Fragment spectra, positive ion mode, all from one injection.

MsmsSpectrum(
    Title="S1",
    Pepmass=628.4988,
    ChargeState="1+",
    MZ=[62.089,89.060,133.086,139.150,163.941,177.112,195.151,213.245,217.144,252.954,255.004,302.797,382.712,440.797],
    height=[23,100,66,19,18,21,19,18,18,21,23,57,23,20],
    annotation=["","C4H9O2+","C6H13O3+","","","C8H17O4+","","","C11H21O4+","","","","",""]
)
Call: Ion C32H70NO10+, likely [M+NH4]+ of C32H66O10; structure open. Estimated probability 0.93. Eluted at 0.7 min. CE 30.
Structure candidates for C32H66O10 [M+NH4]+, most likely first: CCCCCCCCCCCCCCOCCOCCOCCOCCOCCOCCOCCOCCOCCO: 0.46; CCCCCCCCOCCOCCOCCOCCOCCOCCOCCOCCOCCOCCCCCC: 0.11; CCCCCCCOCCOCCOCCOCCOCCOCCOCCOCCOCCOCCCCCCC: 0.11; CCCCCCCCCCOCCOCCOCCOCCOCCOCCOCCOCCOCCOCCCC: 0.03; other: 0.29

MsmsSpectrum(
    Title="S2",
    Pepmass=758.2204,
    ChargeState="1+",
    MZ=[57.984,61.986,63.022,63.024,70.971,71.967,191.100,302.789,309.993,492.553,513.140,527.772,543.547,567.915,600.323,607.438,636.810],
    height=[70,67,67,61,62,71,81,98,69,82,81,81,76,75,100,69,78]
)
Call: Unknown. Eluted at 0.8 min. CE 30.

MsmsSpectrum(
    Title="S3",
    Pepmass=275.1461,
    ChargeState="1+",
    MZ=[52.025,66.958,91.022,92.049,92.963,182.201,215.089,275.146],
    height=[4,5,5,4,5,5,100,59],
    annotation=["","","","","","","C8H16NaO5+ loss of C3H8O","C11H24NaO6+ precursor"]
)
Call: Ion formula C11H24NaO6+; adduct and structure open. Another ion of the same compound would help confirm this. Estimated probability 0.96. Eluted at 0.9 min. CE 30.

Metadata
Acquired on: Thermo Q Exactive HF-X Orbitrap
Sample metadata: run type: pooled QC; method: data-dependent MS2, positive mode; chromatography: Reversed phase; Thermo Accucore C30 (150 x 2.1mm,2.6um); material: Hep3B Cells
Project: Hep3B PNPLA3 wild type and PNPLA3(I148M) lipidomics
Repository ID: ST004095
